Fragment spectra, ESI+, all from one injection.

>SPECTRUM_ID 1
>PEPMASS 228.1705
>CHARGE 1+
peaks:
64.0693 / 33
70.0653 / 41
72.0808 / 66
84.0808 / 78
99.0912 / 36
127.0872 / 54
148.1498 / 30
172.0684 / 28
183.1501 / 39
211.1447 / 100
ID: The ion is C11H22N3O2+. RT 5.9 min. Collision energy 50.
Annotated peaks: 211.1447 C11H19N2O2+ loss of NH3 | 183.1501 C10H19N2O+ loss of CH3NO | 127.0872 C6H11N2O+ | 99.0912 C5H11N2+ | 84.0808 C5H10N+ | 72.0808 C4H10N+ | 70.0653 C4H8N+

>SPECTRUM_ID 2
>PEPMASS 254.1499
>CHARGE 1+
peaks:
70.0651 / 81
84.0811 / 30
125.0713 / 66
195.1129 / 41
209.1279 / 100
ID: The ion is C12H20N3O3+. Likely class: Carboxylic acids and derivatives. RT 5.9 min. Collision energy 50.
Annotated peaks: 209.1279 C11H17N2O2+ loss of CH3NO | 195.1129 C10H15N2O2+ loss of C2H5NO | 125.0713 C6H9N2O+ | 84.0811 C5H10N+ | 70.0651 C4H8N+

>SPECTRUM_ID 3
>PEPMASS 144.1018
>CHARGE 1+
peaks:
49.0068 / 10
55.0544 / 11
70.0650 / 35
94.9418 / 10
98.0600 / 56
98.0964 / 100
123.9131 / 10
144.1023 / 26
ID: The ion is C7H14NO2+. RT 5.9 min. Collision energy 50.
Annotated peaks: 144.1023 C7H14NO2+ (precursor) | 98.0964 C6H12N+ loss of CH2O2 | 98.0600 C5H8NO+ loss of C2H6O | 70.0650 C4H8N+ loss of C3H6O2 | 55.0544 C4H7+ loss of C3H7NO2 | 49.0068 C4H+ loss of C3H13NO2

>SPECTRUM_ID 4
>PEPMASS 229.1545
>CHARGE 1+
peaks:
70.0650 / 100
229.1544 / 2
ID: The ion is C11H21N2O3+. RT 5.9 min. Collision energy 50.
Annotated peaks: 229.1544 C11H21N2O3+ (precursor) | 70.0650 C4H8N+

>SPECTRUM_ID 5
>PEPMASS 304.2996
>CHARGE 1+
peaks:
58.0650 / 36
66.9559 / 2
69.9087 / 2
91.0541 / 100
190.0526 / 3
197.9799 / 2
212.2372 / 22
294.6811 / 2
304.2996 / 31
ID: The ion is C21H38N+. Likely class: Benzene and substituted derivatives. RT 5.9 min. Collision energy 50.
Annotated peaks: 304.2996 C21H38N+ (precursor) | 212.2372 C14H30N+ loss of C7H8 | 91.0541 C7H7+ | 58.0650 C3H8N+

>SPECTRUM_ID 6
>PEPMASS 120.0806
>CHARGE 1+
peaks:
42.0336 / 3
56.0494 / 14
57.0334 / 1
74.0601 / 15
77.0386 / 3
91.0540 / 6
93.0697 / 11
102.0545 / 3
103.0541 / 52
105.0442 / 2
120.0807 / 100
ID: The ion is C8H10N+. May be an in-source fragment. RT 5.9 min. Collision energy 50.
Annotated peaks: 120.0807 C8H10N+ (precursor) | 103.0541 C8H7+ loss of NH3 | 93.0697 C7H9+ loss of HCN | 91.0540 C7H7+ loss of CH3N | 77.0386 C6H5+ loss of C2H5N | 56.0494 C3H6N+ loss of C5H4 | 42.0336 C2H4N+ loss of C6H6

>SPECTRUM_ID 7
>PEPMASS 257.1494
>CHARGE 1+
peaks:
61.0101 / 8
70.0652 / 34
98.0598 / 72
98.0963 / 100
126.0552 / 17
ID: Likely formula C12H20N2O4 ([M+H]+, ion C12H21N2O4+). Likely class: Carboxylic acids and derivatives. RT 5.9 min. Collision energy 50.
Annotated peaks: 126.0552 C6H8NO2+ | 98.0963 C6H12N+ | 98.0598 C5H8NO+ | 70.0652 C4H8N+

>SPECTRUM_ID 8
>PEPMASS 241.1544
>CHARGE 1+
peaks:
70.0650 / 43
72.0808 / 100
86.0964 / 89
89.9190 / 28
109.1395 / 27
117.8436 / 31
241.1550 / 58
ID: The ion is C12H21N2O3+. RT 5.9 min. Collision energy 50.
Annotated peaks: 241.1550 C12H21N2O3+ (precursor) | 86.0964 C5H12N+ | 72.0808 C4H10N+ | 70.0650 C4H8N+

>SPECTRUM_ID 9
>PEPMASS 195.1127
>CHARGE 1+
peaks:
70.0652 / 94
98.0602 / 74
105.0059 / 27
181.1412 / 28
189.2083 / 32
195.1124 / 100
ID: The ion is C10H15N2O2+. Likely class: Carboxylic acids and derivatives. RT 5.9 min. Collision energy 50.
Annotated peaks: 195.1124 C10H15N2O2+ (precursor) | 98.0602 C5H8NO+ loss of C5H7NO | 70.0652 C4H8N+

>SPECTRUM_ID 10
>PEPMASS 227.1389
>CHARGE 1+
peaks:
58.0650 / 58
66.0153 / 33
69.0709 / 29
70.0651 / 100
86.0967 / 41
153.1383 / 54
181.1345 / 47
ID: Likely formula C11H18N2O3 ([M+H]+, ion C11H19N2O3+). Likely class: Carboxylic acids and derivatives. RT 5.9 min. Collision energy 50.
Annotated peaks: 181.1345 C10H17N2O+ loss of CH2O2 | 153.1383 C9H17N2+ loss of C2H2O3 | 86.0967 C5H12N+ | 70.0651 C4H8N+ | 58.0650 C3H8N+
Ranked candidates for C11H18N2O3 [M+H]+: 6% Staphyloamide A, CCC(C)C1NC(=O)C2(O)CCCN2C1=O | 5% cyclo(2-Hydroxy-Pro-Leu), CC(C)CC1NC(=O)C2(O)CCCN2C1=O | 4% CCC(C)C1NC(=O)C2CCC(O)N2C1=O | 85% other

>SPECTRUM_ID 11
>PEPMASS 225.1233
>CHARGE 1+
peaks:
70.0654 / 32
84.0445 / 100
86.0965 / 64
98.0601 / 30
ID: The ion is C11H17N2O3+. RT 5.9 min. Collision energy 50.
Annotated peaks: 98.0601 C5H8NO+ | 86.0965 C5H12N+ | 84.0445 C4H6NO+ | 70.0654 C4H8N+

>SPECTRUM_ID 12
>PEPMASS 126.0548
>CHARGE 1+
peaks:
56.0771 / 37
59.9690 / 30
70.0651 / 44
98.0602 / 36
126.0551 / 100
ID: The ion is C6H8NO2+. RT 5.9 min. Collision energy 50.
Annotated peaks: 126.0551 C6H8NO2+ (precursor) | 98.0602 C5H8NO+ loss of CO | 70.0651 C4H8N+ loss of C2O2

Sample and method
Organism or sample type: Escherichia coli
Instrument: Thermo Orbitrap Exploris 240
Material: culture supernatant
Strain: clinical isolate
Time: 4 h
Dose: 4x MIC
Title: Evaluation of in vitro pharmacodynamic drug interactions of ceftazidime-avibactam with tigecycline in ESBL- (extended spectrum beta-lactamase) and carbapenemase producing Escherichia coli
